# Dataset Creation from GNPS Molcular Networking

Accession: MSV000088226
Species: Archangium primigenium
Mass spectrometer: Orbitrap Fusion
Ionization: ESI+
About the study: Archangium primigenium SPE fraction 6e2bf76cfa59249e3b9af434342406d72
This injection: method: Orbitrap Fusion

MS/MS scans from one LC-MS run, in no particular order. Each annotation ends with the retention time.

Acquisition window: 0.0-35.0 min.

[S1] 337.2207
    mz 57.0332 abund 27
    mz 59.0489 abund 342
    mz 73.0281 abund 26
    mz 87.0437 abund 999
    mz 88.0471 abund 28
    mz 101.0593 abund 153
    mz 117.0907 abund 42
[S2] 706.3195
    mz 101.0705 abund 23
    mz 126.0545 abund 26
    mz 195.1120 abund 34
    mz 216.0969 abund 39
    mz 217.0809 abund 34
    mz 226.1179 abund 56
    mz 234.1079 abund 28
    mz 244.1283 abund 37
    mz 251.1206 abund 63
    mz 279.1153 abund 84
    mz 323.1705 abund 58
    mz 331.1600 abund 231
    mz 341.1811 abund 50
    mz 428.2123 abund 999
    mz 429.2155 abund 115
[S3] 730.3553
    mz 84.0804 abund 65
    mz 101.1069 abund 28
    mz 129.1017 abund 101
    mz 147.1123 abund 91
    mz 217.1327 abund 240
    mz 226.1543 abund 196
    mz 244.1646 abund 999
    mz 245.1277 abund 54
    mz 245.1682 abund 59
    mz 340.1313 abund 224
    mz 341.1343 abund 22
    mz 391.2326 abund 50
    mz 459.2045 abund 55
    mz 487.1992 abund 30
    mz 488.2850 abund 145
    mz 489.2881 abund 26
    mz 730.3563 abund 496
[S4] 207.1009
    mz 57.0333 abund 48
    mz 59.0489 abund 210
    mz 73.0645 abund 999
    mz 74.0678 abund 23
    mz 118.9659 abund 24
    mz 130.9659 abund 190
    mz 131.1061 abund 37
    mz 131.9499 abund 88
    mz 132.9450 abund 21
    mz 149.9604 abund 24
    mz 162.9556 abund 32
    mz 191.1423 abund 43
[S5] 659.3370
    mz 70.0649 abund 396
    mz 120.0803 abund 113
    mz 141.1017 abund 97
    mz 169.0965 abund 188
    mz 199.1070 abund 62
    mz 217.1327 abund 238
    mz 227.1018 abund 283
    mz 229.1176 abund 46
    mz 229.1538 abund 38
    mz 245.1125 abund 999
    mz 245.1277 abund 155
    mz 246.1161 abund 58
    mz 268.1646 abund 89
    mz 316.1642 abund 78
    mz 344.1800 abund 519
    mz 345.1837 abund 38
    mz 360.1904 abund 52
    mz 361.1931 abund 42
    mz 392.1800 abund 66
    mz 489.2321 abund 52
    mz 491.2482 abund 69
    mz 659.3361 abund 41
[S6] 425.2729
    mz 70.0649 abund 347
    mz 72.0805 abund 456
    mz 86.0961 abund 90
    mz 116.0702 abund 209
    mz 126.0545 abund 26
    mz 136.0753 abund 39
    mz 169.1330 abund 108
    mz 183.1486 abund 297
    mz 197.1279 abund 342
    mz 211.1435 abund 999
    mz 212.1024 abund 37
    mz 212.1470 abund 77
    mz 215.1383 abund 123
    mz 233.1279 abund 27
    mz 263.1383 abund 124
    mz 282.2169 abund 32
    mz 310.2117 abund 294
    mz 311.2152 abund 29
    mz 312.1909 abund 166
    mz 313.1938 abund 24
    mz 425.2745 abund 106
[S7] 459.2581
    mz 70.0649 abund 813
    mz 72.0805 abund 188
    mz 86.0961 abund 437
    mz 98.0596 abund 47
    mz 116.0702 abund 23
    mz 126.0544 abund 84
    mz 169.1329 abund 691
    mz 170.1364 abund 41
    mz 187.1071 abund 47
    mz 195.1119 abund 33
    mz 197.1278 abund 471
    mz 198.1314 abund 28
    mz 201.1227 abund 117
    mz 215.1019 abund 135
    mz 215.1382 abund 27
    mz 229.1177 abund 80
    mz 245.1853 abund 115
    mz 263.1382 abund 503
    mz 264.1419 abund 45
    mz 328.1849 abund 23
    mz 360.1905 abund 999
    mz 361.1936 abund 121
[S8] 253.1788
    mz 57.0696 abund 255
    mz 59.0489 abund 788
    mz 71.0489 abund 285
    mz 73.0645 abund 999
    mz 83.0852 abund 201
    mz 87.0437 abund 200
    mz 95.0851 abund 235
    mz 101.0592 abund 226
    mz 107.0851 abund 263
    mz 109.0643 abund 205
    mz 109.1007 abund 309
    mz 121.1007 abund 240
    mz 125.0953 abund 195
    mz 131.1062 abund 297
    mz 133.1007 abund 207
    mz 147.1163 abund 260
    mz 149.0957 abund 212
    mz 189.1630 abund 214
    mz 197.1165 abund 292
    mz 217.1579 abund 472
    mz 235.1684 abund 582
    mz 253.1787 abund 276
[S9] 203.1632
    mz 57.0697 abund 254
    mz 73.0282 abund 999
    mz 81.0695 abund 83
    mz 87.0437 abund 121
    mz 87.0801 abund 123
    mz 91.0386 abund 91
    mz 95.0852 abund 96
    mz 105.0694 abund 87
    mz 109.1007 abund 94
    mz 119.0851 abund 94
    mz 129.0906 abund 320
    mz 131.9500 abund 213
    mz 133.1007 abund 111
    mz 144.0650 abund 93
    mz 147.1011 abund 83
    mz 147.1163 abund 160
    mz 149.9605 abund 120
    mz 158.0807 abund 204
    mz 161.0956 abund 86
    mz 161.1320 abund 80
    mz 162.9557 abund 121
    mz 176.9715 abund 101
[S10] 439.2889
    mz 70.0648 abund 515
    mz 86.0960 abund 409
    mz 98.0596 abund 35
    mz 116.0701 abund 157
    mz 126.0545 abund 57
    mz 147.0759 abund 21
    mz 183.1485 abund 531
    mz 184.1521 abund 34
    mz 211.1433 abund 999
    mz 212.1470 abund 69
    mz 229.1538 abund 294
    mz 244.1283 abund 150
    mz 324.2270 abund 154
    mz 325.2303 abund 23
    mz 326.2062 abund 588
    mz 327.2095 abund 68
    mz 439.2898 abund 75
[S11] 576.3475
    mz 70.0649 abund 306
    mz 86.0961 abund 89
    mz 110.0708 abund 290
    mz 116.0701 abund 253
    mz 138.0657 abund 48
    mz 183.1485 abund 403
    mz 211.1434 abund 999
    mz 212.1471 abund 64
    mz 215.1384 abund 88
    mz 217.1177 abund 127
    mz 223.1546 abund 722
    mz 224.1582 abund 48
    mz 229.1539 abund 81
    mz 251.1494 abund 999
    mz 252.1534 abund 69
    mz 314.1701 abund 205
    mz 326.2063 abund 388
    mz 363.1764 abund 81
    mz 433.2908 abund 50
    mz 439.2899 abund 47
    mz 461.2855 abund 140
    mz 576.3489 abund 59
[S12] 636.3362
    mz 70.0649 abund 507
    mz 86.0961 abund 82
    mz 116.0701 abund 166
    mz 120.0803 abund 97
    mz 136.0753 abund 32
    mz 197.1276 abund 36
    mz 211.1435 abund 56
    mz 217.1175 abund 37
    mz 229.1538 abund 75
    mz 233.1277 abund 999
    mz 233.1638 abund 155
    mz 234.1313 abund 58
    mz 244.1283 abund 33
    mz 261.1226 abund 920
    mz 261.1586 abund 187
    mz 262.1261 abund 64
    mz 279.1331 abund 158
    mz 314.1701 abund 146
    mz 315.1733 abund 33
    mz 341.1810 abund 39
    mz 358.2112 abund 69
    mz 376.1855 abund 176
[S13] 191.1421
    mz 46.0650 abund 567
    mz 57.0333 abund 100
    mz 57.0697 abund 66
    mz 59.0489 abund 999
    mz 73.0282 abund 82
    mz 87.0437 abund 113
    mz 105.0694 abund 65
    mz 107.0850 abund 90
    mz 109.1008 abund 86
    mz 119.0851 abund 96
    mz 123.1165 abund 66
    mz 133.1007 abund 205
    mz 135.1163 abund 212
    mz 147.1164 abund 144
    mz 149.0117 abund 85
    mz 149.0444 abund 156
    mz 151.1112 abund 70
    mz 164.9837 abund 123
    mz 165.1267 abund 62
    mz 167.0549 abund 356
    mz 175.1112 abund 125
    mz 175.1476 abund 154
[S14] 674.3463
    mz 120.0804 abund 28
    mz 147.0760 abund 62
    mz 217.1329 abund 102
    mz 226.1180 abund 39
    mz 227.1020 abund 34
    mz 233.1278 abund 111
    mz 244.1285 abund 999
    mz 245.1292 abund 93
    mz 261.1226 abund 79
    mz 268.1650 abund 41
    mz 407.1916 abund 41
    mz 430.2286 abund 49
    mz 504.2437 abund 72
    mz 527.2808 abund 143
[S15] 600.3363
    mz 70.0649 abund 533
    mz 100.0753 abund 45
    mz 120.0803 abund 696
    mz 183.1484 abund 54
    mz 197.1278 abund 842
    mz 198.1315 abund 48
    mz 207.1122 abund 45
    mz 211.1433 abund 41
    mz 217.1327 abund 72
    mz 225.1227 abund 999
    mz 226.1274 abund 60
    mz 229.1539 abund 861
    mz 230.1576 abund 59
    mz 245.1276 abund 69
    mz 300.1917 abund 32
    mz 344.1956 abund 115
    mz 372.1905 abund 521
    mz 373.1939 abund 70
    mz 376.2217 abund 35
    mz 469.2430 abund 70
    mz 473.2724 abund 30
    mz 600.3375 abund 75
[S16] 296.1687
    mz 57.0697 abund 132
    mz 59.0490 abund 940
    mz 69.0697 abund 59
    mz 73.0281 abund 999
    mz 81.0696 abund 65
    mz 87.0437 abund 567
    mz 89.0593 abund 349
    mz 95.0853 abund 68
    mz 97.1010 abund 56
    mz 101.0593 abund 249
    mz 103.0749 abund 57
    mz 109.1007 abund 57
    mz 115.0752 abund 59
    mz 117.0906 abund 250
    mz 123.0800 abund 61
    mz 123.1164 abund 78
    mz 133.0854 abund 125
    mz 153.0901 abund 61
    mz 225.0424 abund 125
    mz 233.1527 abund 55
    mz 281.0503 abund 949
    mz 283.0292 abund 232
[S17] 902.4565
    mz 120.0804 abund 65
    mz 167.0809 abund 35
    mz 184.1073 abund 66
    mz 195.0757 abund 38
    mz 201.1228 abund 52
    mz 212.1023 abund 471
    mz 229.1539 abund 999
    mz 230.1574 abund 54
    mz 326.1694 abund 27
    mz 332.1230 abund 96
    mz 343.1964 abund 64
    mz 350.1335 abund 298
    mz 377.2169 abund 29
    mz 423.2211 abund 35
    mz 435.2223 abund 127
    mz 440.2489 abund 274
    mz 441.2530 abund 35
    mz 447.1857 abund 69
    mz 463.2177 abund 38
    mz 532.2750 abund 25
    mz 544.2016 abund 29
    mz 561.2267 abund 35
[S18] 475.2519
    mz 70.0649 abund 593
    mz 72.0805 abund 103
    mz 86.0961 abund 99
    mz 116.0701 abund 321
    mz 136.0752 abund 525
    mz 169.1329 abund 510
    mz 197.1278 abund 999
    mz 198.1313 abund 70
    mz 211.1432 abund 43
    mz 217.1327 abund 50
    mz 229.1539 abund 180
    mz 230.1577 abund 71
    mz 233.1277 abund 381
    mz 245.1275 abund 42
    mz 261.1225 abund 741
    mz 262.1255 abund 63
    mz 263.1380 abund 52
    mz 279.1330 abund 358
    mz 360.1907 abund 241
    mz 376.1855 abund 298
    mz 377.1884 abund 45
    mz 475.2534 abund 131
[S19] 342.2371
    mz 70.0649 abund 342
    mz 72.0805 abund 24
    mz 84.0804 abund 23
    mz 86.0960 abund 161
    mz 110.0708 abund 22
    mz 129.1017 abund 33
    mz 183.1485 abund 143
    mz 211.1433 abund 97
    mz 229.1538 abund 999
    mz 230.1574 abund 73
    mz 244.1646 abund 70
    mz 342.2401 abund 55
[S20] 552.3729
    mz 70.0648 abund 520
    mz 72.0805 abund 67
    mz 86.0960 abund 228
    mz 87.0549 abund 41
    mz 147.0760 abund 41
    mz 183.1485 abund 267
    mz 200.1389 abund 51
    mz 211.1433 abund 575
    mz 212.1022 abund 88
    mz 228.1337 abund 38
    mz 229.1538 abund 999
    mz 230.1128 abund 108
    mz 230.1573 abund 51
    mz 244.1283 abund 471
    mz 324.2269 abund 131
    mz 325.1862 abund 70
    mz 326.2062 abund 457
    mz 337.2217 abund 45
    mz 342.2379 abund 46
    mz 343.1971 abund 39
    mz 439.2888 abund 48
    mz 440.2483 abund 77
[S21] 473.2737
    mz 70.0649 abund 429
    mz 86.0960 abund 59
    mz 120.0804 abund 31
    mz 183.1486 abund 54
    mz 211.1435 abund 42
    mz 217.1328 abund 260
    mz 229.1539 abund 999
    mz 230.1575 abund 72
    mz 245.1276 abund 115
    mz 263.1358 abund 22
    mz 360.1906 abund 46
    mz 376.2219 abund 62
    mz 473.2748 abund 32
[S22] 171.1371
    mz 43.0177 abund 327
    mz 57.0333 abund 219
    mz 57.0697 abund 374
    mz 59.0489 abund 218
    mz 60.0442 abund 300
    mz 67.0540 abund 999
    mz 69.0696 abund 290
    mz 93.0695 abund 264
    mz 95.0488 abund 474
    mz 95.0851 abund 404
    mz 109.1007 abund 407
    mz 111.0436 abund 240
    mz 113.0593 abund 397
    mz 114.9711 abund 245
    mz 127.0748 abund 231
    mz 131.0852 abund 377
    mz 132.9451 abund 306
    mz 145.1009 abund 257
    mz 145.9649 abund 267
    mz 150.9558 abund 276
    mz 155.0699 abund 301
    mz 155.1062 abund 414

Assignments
S1 (337.2207): Main product ions: 117.0907 C6H13O2+, 101.0593 C5H9O2+, 87.0437 C4H7O2+, 59.0489 C3H7O+. Ion C16H33O7+, likely [M+H]+ of C16H32O7; structure open. Confidence 0.88. Retention time: 7.4 min.
S2 (706.3195): Ion C32H48N7O9S+, likely [M+H]+ of C32H47N7O9S; structure open. Class: Polypeptides. Retention time: 8.0 min.
Candidates for C32H47N7O9S [M+H]+, with the chance of each: CSCCC(N)C(=O)NC(Cc1ccccc1)C(=O)N1CCCC1C(=O)N1CCCC1C(=O)NC(CCC(N)=O)C(=O)NC(CO)C(=O)O (in silico), p=19%; none of these, p=81%
S3 (730.3553): Fragments: 244.1646 C11H22N3O3+, 226.1543 C11H20N3O2+, 217.1327 C13H17N2O+. Ion C35H52N7O8S+, likely [M+H]+ of C35H51N7O8S; structure open. Confidence 0.96. Retention time: 7.9 min.
Candidates for C35H51N7O8S [M+H]+, with the chance of each: CSCCC(NC(=O)C1CCC(=O)N1)C(=O)N1CCCC1C(=O)NC(Cc1ccccc1)C(=O)N1CCCC1C(=O)NC(CCCCN)C(=O)O (in silico), p=23%; none of these, p=77%
S4 (207.1009): Ion formula C12H15O3+; adduct and structure open. Retention time: 7.7 min.
S5 (659.3370): Ion C32H47N6O9+, likely [M+H]+ of C32H46N6O9; structure open. Retention time: 7.9 min.
Candidates for C32H46N6O9 [M+H]+, with the chance of each: CC(N)C(=O)N1CCCC1C(=O)NC(Cc1ccccc1)C(=O)N1CCCC1C(=O)NC(CCC(=O)O)C(=O)NC(C(=O)O)C(C)C (in silico), p=24%; none of these, p=76%
S6 (425.2729): Ion C21H37N4O5+, likely [M+H]+ of C21H36N4O5; structure open. Retention time: 8.0 min.
Candidates for C21H36N4O5 [M+H]+, with the chance of each: CC(C)CC(N)C(=O)N1CCCC1C(=O)NC(C(=O)N1CCCC1C(=O)O)C(C)C (in silico), p=11%; CCC(C)C(N)C(=O)N1CCCC1C(=O)NC(C(=O)N1CCCC1C(=O)O)C(C)C (in silico), p=3%; none of these, p=86%
S7 (459.2581): Ion C24H35N4O5+, likely [M+H]+ of C24H34N4O5; structure open. Class: Polypeptides. Retention time: 8.1 min.
Candidates for C24H34N4O5 [M+H]+, with the chance of each: CC(C)C(N)C(=O)N1CCCC1C(=O)N1CCCC1C(=O)NC(Cc1ccccc1)C(=O)O (in silico), p=22%; none of these, p=78%
S8 (253.1788): Ion C15H25O3+, likely [M+H]+ of C15H24O3; structure open. Retention time: 7.7 min.
S9 (203.1632): Ion C11H23O3+, likely [M+H]+ of C11H22O3; structure open. Retention time: 7.3 min.
S10 (439.2889): Ion C22H39N4O5+, likely [M+H]+ of C22H38N4O5; structure open. Class: Polypeptides. Retention time: 7.9 min.
Candidates for C22H38N4O5 [M+H]+, with the chance of each: CC(C)CC(N)C(=O)N1CCCC1C(=O)N1CCCC1C(=O)NC(CC(C)C)C(=O)O, p=4%; CCC(C)C(NC(=O)C1CCCN1C(=O)C1CCCN1C(=O)C(N)CC(C)C)C(=O)O (in silico), p=4%; CCC(C)C(N)C(=O)N1CCCC1C(=O)N1CCCC1C(=O)NC(C(=O)O)C(C)CC (in silico), p=3%; CCC(C)C(N)C(=O)N1CCCC1C(=O)N1CCCC1C(=O)NC(CC(C)C)C(=O)O (in silico), p=3%; none of these, p=86%
S11 (576.3475): Peaks explained: 326.2063 C16H28N3O4+, 251.1494 C12H19N4O2+, 223.1546 C11H19N4O+, 211.1434 C11H19N2O2+, 183.1485 C10H19N2O+, 70.0649 C4H8N+. Ion C28H46N7O6+, likely [M+H]+ of C28H45N7O6; structure open. Class: Polypeptides. Confidence 0.97. Retention time: 7.9 min.
Candidates for C28H45N7O6 [M+H]+, with the chance of each: CC(C)CC(NC(=O)C1CCCN1C(=O)C(CC(C)C)NC(=O)C(N)Cc1cnc[nH]1)C(=O)N1CCCC1C(=O)O, p=30%; CC(C)CC(N)C(=O)NC(Cc1cnc[nH]1)C(=O)N1CCCC1C(=O)NC(CC(C)C)C(=O)N1CCCC1C(=O)O (in silico), p=4%; none of these, p=66%
S12 (636.3362): Ion C34H46N5O7+, likely [M+H]+ of C34H45N5O7; structure open. Retention time: 8.1 min.
Candidates for C34H45N5O7 [M+H]+, with the chance of each: CCC(C)C(NC(=O)C(N)Cc1ccccc1)C(=O)N1CCCC1C(=O)NC(Cc1ccc(O)cc1)C(=O)N1CCCC1C(=O)O (in silico), p=7%; CC(C)CC(NC(=O)C(N)Cc1ccccc1)C(=O)N1CCCC1C(=O)NC(Cc1ccc(O)cc1)C(=O)N1CCCC1C(=O)O (in silico), p=3%; none of these, p=90%
S13 (191.1421): Fragment formulas: 135.1163 C10H15+, 133.1007 C10H13+, 59.0489 C3H7O+. Ion formula C13H19O+; adduct and structure open. Confidence 0.91. Retention time: 7.3 min.
S14 (674.3463): Ion C32H48N7O9+, likely [M+H]+ of C32H47N7O9; structure open. Retention time: 8.0 min.
S15 (600.3363): Fragments: 229.1539 C11H21N2O3+, 225.1227 C11H17N2O3+. Ion C31H46N5O7+, likely [M+H]+ of C31H45N5O7; structure open. Confidence 0.99. Retention time: 8.1 min.
S16 (296.1687): Ion C12H26NO7+, likely [M+NH4]+ of C12H22O7; structure open. Retention time: 7.8 min.
S17 (902.4565): Ion C42H64N9O13+, likely [M+H]+ of C42H63N9O13; structure open. Class: Peptidomimetics. Retention time: 7.9 min.
Candidates for C42H63N9O13 [M+H]+, with the chance of each: CCC(C)C(NC(=O)C1CCCN1C(=O)C(CC(N)=O)NC(=O)C1CCCN1C(=O)C(NC(=O)C(CC(=O)O)NC(=O)C(CO)NC(=O)C(N)Cc1ccccc1)C(C)CC)C(=O)O, p=14%; none of these, p=86%
S18 (475.2519): Ion C24H35N4O6+, likely [M+H]+ of C24H34N4O6; structure open. Class: Polypeptides. Retention time: 8.0 min.
Candidates for C24H34N4O6 [M+H]+, with the chance of each: CC(C)C(N)C(=O)N1CCCC1C(=O)NC(Cc1ccc(O)cc1)C(=O)N1CCCC1C(=O)O (in silico), p=23%; none of these, p=77%
S19 (342.2371): Diagnostic: 86.0960 leucine/isoleucine immonium, 70.0649 pyrrolinium (proline/pyrrolidine immonium). [M+H]+ of diprotin A (C17H31N3O4); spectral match. C1CCN(C(=O)C(N)C(C)CC)C1C(=O)NC(C(=O)O)C(C)CC A positional isomer or stereoisomer could give the same spectrum. Belongs to Organic acids and derivatives > Carboxylic acids and derivatives. Retention time: 8.2 min.
S20 (552.3729): Fragment formulas: 229.1538 C11H21N2O3+, 211.1433 C11H19N2O2+, 70.0648 C4H8N+. Ion C28H50N5O6+, likely [M+H]+ of C28H49N5O6; structure open. Confidence 0.96. Retention time: 8.3 min.
S21 (473.2737): Peaks explained: 376.2219 C20H30N3O4+, 245.1276 C14H17N2O2+, 229.1539 C11H21N2O3+, 217.1328 C13H17N2O+, 86.0960 C5H12N+, 70.0649 C4H8N+. Ion C25H37N4O5+, likely [M+H]+ of C25H36N4O5; structure open. Class: Polypeptides. Confidence 0.93. Retention time: 8.2 min.
Candidates for C25H36N4O5 [M+H]+, with the chance of each: CCC(C)C(NC(=O)C1CCCN1C(=O)C(Cc1ccccc1)NC(=O)C1CCCN1)C(=O)O (in silico), p=16%; CC(C)CC(NC(=O)C1CCCN1C(=O)C(Cc1ccccc1)NC(=O)C1CCCN1)C(=O)O (in silico), p=5%; none of these, p=79%
S22 (171.1371): Fragment formulas: 155.1062 C9H15O2+, 67.0540 C5H7+. Ion C10H19O2+, likely [M+H]+ of C10H18O2; structure open. Confidence 0.93. Retention time: 7.7 min.
